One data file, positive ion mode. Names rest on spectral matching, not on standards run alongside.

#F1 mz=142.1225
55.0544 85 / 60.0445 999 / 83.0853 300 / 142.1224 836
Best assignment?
Ion C8H16NO+, likely [M+H]+ of C8H15NO; structure open. It comes off at 2.9 min.
Chance of each structure for C8H15NO [M+H]+: N-Cyclohexylacetamide, CC(=O)NC1CCCCC1 (0.47); other (0.53)
Assigned peaks: 142.1224 = precursor; 83.0853 = C6H11+; 60.0445 = C2H6NO+; 55.0544 = C4H7+

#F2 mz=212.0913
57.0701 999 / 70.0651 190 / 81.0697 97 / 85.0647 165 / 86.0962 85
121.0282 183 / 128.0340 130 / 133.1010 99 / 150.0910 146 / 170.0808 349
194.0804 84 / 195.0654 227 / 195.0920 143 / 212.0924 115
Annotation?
Ion formula C10H14NO4+; adduct and structure open. It comes off at 2.9 min.
Assigned peaks: 212.0924 = precursor; 195.0654 = C10H11O4+; 194.0804 = C10H12NO3+; 170.0808 = C8H12NO3+; 150.0910 = C9H12NO+; 128.0340 = C5H6NO3+; 121.0282 = C7H5O2+; 85.0647 = C5H9O+; 81.0697 = C6H9+; 70.0651 = C4H8N+; 57.0701 = C4H9+

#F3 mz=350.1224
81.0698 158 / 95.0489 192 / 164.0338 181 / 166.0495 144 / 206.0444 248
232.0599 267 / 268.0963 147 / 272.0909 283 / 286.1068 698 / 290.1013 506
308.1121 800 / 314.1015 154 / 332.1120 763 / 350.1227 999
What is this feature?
Ion C17H20NO7+, likely [M+H]+ of C17H19NO7; structure open. It comes off at 3.0 min.
Assigned peaks: 350.1227 = precursor; 332.1120 = C17H18NO6+; 314.1015 = C17H16NO5+; 308.1121 = C15H18NO6+; 290.1013 = C15H16NO5+; 286.1068 = C16H16NO4+; 272.0909 = C15H14NO4+; 268.0963 = C16H14NO3+; 232.0599 = C12H10NO4+; 206.0444 = C10H8NO4+; 166.0495 = C8H8NO3+; 164.0338 = C8H6NO3+; 95.0489 = C6H7O+; 81.0698 = C6H9+

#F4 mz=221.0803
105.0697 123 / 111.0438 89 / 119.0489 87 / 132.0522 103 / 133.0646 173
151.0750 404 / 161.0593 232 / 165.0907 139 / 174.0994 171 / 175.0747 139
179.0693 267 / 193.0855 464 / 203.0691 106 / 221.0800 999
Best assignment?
Ion formula C12H13O4+; adduct and structure open. It comes off at 3.0 min.
Assigned peaks: 221.0800 = precursor; 203.0691 = C12H11O3+; 193.0855 = C11H13O3+; 179.0693 = C10H11O3+; 175.0747 = C11H11O2+; 165.0907 = C10H13O2+; 161.0593 = C10H9O2+; 151.0750 = C9H11O2+; 133.0646 = C9H9O+; 119.0489 = C8H7O+; 111.0438 = C6H7O2+; 105.0697 = C8H9+

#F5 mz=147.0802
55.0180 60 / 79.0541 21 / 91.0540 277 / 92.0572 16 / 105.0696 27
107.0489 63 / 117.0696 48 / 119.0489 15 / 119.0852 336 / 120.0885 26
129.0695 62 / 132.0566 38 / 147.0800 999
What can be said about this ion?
Ion formula C10H11O+; adduct and structure open. It comes off at 3.0 min.
Assigned peaks: 147.0800 = precursor; 132.0566 = C9H8O+•; 129.0695 = C10H9+; 119.0852 = C9H11+; 119.0489 = C8H7O+; 117.0696 = C9H9+; 107.0489 = C7H7O+; 105.0696 = C8H9+; 91.0540 = C7H7+; 79.0541 = C6H7+; 55.0180 = C3H3O+

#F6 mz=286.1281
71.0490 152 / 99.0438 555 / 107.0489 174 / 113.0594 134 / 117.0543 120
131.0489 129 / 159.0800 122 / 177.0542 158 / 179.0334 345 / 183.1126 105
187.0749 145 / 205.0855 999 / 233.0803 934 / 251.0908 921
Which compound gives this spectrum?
Ion formula C13H20NO6+; adduct and structure open. It comes off at 3.0 min.
Assigned peaks: 251.0908 = C13H15O5+; 233.0803 = C13H13O4+; 205.0855 = C12H13O3+; 187.0749 = C12H11O2+; 177.0542 = C10H9O3+; 159.0800 = C11H11O+; 131.0489 = C9H7O+; 117.0543 = C5H9O3+; 113.0594 = C6H9O2+; 107.0489 = C7H7O+; 99.0438 = C5H7O2+; 71.0490 = C4H7O+

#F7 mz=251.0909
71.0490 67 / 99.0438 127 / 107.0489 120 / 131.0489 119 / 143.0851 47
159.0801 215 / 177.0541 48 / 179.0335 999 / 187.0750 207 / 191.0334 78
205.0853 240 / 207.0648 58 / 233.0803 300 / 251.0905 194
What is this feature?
Ion formula C13H15O5+; adduct and structure open. It comes off at 3.1 min.
Assigned peaks: 251.0905 = precursor; 233.0803 = C13H13O4+; 207.0648 = C11H11O4+; 205.0853 = C12H13O3+; 191.0334 = C10H7O4+; 187.0750 = C12H11O2+; 179.0335 = C9H7O4+; 177.0541 = C10H9O3+; 159.0801 = C11H11O+; 143.0851 = C11H11+; 131.0489 = C9H7O+; 107.0489 = C7H7O+; 99.0438 = C5H7O2+; 71.0490 = C4H7O+

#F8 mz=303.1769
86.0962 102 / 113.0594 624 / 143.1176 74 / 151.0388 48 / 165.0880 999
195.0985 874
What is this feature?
Level 3: C11H23N6O4 | [M]+ | COCN(COC)c1nc(N)nc(N(COC)COC)[nH+]1 or isomer. It comes off at 3.1 min.
Assigned peaks: 165.0880 = C6H9N6+

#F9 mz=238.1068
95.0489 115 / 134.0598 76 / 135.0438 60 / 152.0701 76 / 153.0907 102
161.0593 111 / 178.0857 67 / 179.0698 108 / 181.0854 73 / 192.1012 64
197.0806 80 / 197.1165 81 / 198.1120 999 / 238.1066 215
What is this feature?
Ion formula C12H16NO4+; adduct and structure open. It comes off at 3.1 min.
Assigned peaks: 238.1066 = precursor; 197.0806 = C10H13O4+; 192.1012 = C11H14NO2+; 181.0854 = C10H13O3+; 179.0698 = C10H11O3+; 178.0857 = C10H12NO2+; 161.0593 = C10H9O2+; 153.0907 = C9H13O2+; 152.0701 = C8H10NO2+; 135.0438 = C8H7O2+; 134.0598 = C8H8NO+; 95.0489 = C6H7O+

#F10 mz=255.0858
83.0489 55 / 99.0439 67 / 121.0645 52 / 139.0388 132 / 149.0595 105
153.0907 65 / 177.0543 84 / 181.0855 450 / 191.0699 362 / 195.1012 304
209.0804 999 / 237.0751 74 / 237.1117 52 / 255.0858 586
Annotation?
Ion C12H15O6+, likely [M+H]+ of C12H14O6; structure open. It comes off at 3.1 min.
Assigned peaks: 255.0858 = precursor; 237.0751 = C12H13O5+; 209.0804 = C11H13O4+; 191.0699 = C11H11O3+; 181.0855 = C10H13O3+; 177.0543 = C10H9O3+; 153.0907 = C9H13O2+; 149.0595 = C9H9O2+; 139.0388 = C7H7O3+; 121.0645 = C8H9O+; 99.0439 = C5H7O2+; 83.0489 = C5H7O+

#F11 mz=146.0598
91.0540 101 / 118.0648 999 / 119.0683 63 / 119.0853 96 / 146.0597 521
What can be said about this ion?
Ion formula C9H8NO+; adduct and structure open. It comes off at 3.1 min.
Assigned peaks: 146.0597 = precursor; 118.0648 = C8H8N+; 91.0540 = C7H7+

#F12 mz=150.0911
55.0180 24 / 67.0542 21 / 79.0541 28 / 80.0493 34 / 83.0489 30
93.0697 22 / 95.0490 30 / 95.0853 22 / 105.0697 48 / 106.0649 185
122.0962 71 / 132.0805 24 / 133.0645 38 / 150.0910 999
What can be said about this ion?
Ion formula C9H12NO+; adduct and structure open. It comes off at 3.1 min.
Assigned peaks: 150.0910 = precursor; 133.0645 = C9H9O+; 132.0805 = C9H10N+; 122.0962 = C8H12N+; 106.0649 = C7H8N+; 105.0697 = C8H9+; 95.0853 = C7H11+; 95.0490 = C6H7O+; 93.0697 = C7H9+; 83.0489 = C5H7O+; 80.0493 = C5H6N+; 79.0541 = C6H7+; 67.0542 = C5H7+; 55.0180 = C3H3O+

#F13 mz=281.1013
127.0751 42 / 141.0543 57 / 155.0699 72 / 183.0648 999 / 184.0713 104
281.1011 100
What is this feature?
Ion formula C14H17O6+; adduct and structure open. It comes off at 3.2 min.
Assigned peaks: 281.1011 = precursor; 183.0648 = C9H11O4+; 155.0699 = C8H11O3+; 141.0543 = C7H9O3+; 127.0751 = C7H11O2+

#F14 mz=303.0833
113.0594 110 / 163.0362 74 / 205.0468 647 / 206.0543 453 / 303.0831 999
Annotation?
Ion C14H16NaO6+, likely [M+Na]+ of C14H16O6; structure open. It comes off at 3.2 min.
Chance of each structure for C14H16O6 [M+Na]+: COc1cc(C(C)(O)C2OC(=O)C=C2C)oc(=O)c1C (in silico) (0.14); COC1=CC(=O)OC2(C)C1C1C(OC)=CC(=O)OC12C (0.04); other (0.82)
Assigned peaks: 303.0831 = precursor; 206.0543 = C9H11NaO4+•; 205.0468 = C9H10NaO4+; 163.0362 = C7H8NaO3+; 113.0594 = C6H9O2+

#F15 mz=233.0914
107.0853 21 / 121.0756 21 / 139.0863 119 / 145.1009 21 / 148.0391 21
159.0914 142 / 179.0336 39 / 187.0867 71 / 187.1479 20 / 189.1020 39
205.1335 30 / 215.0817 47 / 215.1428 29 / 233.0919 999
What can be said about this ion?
Ion C12H13N2O3+, likely [M+H]+ of C12H12N2O3; structure open. It comes off at 3.2 min.
Assigned peaks: 233.0919 = precursor; 215.0817 = C12H11N2O2+; 189.1020 = C11H13N2O+; 187.0867 = C11H11N2O+; 159.0914 = C10H11N2+; 148.0391 = C8H6NO2+; 145.1009 = C11H13+; 121.0756 = C7H9N2+; 107.0853 = C8H11+

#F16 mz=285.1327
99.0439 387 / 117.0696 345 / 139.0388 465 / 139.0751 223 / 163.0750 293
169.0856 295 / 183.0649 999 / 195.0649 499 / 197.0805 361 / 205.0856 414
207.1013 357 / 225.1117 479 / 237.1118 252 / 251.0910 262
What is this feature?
Ion C14H21O6+, likely [M+H]+ of C14H20O6; structure open. It comes off at 3.2 min.
Assigned peaks: 251.0910 = C13H15O5+; 237.1118 = C13H17O4+; 225.1117 = C12H17O4+; 207.1013 = C12H15O3+; 205.0856 = C12H13O3+; 197.0805 = C10H13O4+; 195.0649 = C10H11O4+; 183.0649 = C9H11O4+; 169.0856 = C9H13O3+; 163.0750 = C10H11O2+; 139.0751 = C8H11O2+; 139.0388 = C7H7O3+; 117.0696 = C9H9+; 99.0439 = C5H7O2+

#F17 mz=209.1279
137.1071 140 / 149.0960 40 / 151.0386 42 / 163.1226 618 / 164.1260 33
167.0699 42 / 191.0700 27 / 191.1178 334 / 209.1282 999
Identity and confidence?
Ion formula C11H17N2O2+; adduct and structure open. It comes off at 3.2 min.
Assigned peaks: 209.1282 = precursor; 191.1178 = C11H15N2O+; 163.1226 = C10H15N2+; 149.0960 = C10H13O+; 137.1071 = C8H13N2+

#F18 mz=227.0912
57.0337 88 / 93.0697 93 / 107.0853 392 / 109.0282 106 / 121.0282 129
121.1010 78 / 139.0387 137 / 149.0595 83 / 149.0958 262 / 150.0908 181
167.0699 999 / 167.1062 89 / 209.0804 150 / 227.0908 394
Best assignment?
Ion C11H15O5+, likely [M+H]+ of C11H14O5; structure open. It comes off at 3.2 min.
Chance of each structure for C11H14O5 [M+H]+: Sarracenin, COC(=O)C1=COC2OC3CC1C2C(C)O3 (0.10); other (0.90)
Assigned peaks: 227.0908 = precursor; 209.0804 = C11H13O4+; 167.0699 = C9H11O3+; 149.0958 = C10H13O+; 149.0595 = C9H9O2+; 139.0387 = C7H7O3+; 121.1010 = C9H13+; 121.0282 = C7H5O2+; 109.0282 = C6H5O2+; 107.0853 = C8H11+; 93.0697 = C7H9+; 57.0337 = C3H5O+

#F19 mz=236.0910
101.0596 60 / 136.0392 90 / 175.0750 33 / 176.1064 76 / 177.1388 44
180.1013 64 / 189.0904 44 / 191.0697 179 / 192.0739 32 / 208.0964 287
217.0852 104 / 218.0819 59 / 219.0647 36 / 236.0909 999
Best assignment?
Ion formula C12H14NO4+; adduct and structure open. It comes off at 3.2 min.
Assigned peaks: 236.0909 = precursor; 219.0647 = C12H11O4+; 208.0964 = C11H14NO3+; 191.0697 = C11H11O3+; 180.1013 = C10H14NO2+; 175.0750 = C11H11O2+; 136.0392 = C7H6NO2+; 101.0596 = C5H9O2+

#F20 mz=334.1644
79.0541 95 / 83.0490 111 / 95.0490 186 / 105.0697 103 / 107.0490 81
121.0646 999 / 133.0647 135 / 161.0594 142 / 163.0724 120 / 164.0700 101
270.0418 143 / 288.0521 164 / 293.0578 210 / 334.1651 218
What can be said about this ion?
Ion C18H24NO5+, likely [M+H]+ of C18H23NO5; structure open. It comes off at 3.3 min.
Assigned peaks: 334.1651 = precursor; 164.0700 = C9H10NO2+; 161.0594 = C10H9O2+; 133.0647 = C9H9O+; 121.0646 = C8H9O+; 107.0490 = C7H7O+; 105.0697 = C8H9+; 95.0490 = C6H7O+; 83.0490 = C5H7O+; 79.0541 = C6H7+

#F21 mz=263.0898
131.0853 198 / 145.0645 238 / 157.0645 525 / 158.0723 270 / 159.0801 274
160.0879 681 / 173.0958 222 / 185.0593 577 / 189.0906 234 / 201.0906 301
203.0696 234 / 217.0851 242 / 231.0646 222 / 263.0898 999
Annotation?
Ion formula C14H15O5+; adduct and structure open. It comes off at 3.3 min.
Assigned peaks: 263.0898 = precursor; 231.0646 = C13H11O4+; 217.0851 = C13H13O3+; 203.0696 = C12H11O3+; 201.0906 = C13H13O2+; 189.0906 = C12H13O2+; 185.0593 = C12H9O2+; 173.0958 = C12H13O+; 160.0879 = C11H12O+•; 159.0801 = C11H11O+; 158.0723 = C11H10O+•; 157.0645 = C11H9O+; 145.0645 = C10H9O+; 131.0853 = C10H11+

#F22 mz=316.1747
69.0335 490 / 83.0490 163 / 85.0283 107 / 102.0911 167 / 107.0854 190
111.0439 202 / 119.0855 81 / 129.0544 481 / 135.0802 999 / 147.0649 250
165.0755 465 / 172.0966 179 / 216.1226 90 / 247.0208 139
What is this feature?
Ion formula C15H26NO6+; adduct and structure open. It comes off at 3.3 min.
Assigned peaks: 216.1226 = C10H18NO4+; 172.0966 = C8H14NO3+; 165.0755 = C6H13O5+; 147.0649 = C6H11O4+; 135.0802 = C9H11O+; 129.0544 = C6H9O3+; 119.0855 = C9H11+; 111.0439 = C6H7O2+; 107.0854 = C8H11+; 85.0283 = C4H5O2+; 83.0490 = C5H7O+; 69.0335 = C4H5O+

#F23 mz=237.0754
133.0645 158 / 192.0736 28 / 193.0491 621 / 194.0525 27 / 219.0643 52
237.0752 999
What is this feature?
Ion C12H13O5+, likely [M+H]+ of C12H12O5; structure open. It comes off at 3.3 min.
Assigned peaks: 237.0752 = precursor; 219.0643 = C12H11O4+; 193.0491 = C10H9O4+; 133.0645 = C9H9O+

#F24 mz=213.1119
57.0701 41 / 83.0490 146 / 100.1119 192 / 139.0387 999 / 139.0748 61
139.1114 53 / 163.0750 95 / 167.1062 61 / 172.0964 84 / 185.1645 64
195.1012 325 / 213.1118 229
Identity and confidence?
Ion formula C11H17O4+; adduct and structure open. It comes off at 3.4 min.
Assigned peaks: 213.1118 = precursor; 195.1012 = C11H15O3+; 167.1062 = C10H15O2+; 163.0750 = C10H11O2+; 139.1114 = C9H15O+; 139.0748 = C8H11O2+; 139.0387 = C7H7O3+; 83.0490 = C5H7O+; 57.0701 = C4H9+

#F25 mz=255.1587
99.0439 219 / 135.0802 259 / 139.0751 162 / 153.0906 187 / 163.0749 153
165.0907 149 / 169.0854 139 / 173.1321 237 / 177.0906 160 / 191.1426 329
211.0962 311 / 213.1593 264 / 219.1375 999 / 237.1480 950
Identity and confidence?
Ion formula C14H23O4+; adduct and structure open. It comes off at 3.4 min.
Assigned peaks: 237.1480 = C14H21O3+; 219.1375 = C14H19O2+; 211.0962 = C11H15O4+; 191.1426 = C13H19O+; 177.0906 = C11H13O2+; 173.1321 = C13H17+; 169.0854 = C9H13O3+; 165.0907 = C10H13O2+; 153.0906 = C9H13O2+; 139.0751 = C8H11O2+; 135.0802 = C9H11O+; 99.0439 = C5H7O2+

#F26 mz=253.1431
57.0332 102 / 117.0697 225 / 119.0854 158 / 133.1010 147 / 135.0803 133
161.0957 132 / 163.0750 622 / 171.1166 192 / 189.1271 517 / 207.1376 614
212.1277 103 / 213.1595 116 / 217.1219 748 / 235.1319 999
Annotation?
Ion C14H21O4+, likely [M+H]+ of C14H20O4; structure open. It comes off at 3.5 min.
Assigned peaks: 235.1319 = C14H19O3+; 217.1219 = C14H17O2+; 207.1376 = C13H19O2+; 189.1271 = C13H17O+; 171.1166 = C13H15+; 163.0750 = C10H11O2+; 161.0957 = C11H13O+; 135.0803 = C9H11O+; 133.1010 = C10H13+; 119.0854 = C9H11+; 117.0697 = C9H9+; 57.0332 = C3H5O+

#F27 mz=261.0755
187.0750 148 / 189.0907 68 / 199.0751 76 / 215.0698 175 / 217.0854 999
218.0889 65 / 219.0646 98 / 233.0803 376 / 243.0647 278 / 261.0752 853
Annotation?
Ion formula C14H13O5+; adduct and structure open. It comes off at 3.5 min.
Assigned peaks: 261.0752 = precursor; 243.0647 = C14H11O4+; 233.0803 = C13H13O4+; 219.0646 = C12H11O4+; 217.0854 = C13H13O3+; 215.0698 = C13H11O3+; 199.0751 = C13H11O2+; 189.0907 = C12H13O2+; 187.0750 = C12H11O2+

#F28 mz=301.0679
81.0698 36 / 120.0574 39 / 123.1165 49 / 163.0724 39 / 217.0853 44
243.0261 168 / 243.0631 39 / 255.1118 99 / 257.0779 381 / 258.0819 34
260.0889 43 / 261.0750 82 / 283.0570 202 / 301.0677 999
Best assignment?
Ion C14H14NaO6+, likely [M+Na]+ of C14H14O6; structure open. It comes off at 3.5 min.
Assigned peaks: 301.0677 = precursor; 283.0570 = C14H12NaO5+; 261.0750 = C14H13O5+; 257.0779 = C13H14NaO4+; 243.0631 = C12H12NaO4+; 243.0261 = C11H8NaO5+; 217.0853 = C13H13O3+; 120.0574 = C8H8O+•; 81.0698 = C6H9+

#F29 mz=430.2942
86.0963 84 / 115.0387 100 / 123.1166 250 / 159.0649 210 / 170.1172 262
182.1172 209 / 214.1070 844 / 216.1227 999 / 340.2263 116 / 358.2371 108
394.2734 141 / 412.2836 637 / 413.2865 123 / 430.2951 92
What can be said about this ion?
Ion formula C26H40NO4+; adduct and structure open. It comes off at 3.5 min.
Assigned peaks: 430.2951 = precursor; 412.2836 = C26H38NO3+; 394.2734 = C26H36NO2+; 358.2371 = C22H32NO3+; 340.2263 = C22H30NO2+; 216.1227 = C10H18NO4+; 214.1070 = C10H16NO4+; 182.1172 = C10H16NO2+; 170.1172 = C9H16NO2+; 159.0649 = C7H11O4+; 123.1166 = C9H15+; 115.0387 = C5H7O3+; 86.0963 = C5H12N+

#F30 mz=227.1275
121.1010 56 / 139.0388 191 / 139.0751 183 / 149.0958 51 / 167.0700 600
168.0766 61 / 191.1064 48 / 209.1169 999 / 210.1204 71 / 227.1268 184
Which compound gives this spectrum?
Ion C12H19O4+, likely [M+H]+ of C12H18O4; structure open. Class: Pyrans. It comes off at 3.5 min.
Chance of each structure for C12H18O4 [M+H]+: Scopupyrone, COc1cc(C(C)CC(C)O)oc(=O)c1C (0.31); other (0.69)
Assigned peaks: 227.1268 = precursor; 209.1169 = C12H17O3+; 191.1064 = C12H15O2+; 167.0700 = C9H11O3+; 149.0958 = C10H13O+; 139.0751 = C8H11O2+; 139.0388 = C7H7O3+; 121.1010 = C9H13+

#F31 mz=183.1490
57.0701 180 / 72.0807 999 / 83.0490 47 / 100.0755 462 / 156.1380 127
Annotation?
Ion formula C10H19N2O+; adduct and structure open. It comes off at 3.6 min.
Assigned peaks: 156.1380 = C9H18NO+; 100.0755 = C5H10NO+; 83.0490 = C5H7O+; 72.0807 = C4H10N+; 57.0701 = C4H9+

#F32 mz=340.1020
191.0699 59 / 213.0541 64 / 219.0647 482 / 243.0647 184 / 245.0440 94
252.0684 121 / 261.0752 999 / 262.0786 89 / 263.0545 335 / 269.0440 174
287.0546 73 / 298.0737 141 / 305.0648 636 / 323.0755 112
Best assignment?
Ion formula C15H18NO8+; adduct and structure open. It comes off at 3.6 min.
Assigned peaks: 323.0755 = C15H15O8+; 305.0648 = C15H13O7+; 287.0546 = C15H11O6+; 269.0440 = C15H9O5+; 263.0545 = C13H11O6+; 261.0752 = C14H13O5+; 245.0440 = C13H9O5+; 243.0647 = C14H11O4+; 219.0647 = C12H11O4+; 213.0541 = C13H9O3+; 191.0699 = C11H11O3+

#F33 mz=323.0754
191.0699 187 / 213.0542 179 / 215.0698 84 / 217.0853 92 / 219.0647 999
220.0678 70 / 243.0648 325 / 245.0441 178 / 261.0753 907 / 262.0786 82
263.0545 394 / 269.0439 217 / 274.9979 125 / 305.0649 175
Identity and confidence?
Ion C15H15O8+, likely [M+H]+ of C15H14O8; structure open. It comes off at 3.6 min.
Chance of each structure for C15H14O8 [M+H]+: COc1cc(O)c(C(=O)O)c(C2=CC(=O)OC2(C)CC(=O)O)c1 (0.32); COc1cc(O)c2c(c1)C1(CC(=O)O)OC(=O)CC1(C)OC2=O (0.08); COc1cc(O)c2c(c1)C(=CC(=O)O)C(C)(CC(=O)O)OC2=O (0.06); other (0.54)
Assigned peaks: 305.0649 = C15H13O7+; 269.0439 = C15H9O5+; 263.0545 = C13H11O6+; 261.0753 = C14H13O5+; 245.0441 = C13H9O5+; 243.0648 = C14H11O4+; 219.0647 = C12H11O4+; 217.0853 = C13H13O3+; 215.0698 = C13H11O3+; 213.0542 = C13H9O3+; 191.0699 = C11H11O3+

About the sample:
Source: Alternaria
MS platform: Q Exactive
Sample: extract: ethyl acetate; method: C18 reverse phase, positive ESI, Q Exactive; material: fungal culture extract; time: 3 weeks
Project: Chemical and Genetic Fungal Diversity
Keywords: LCMS, ALTERNARIA
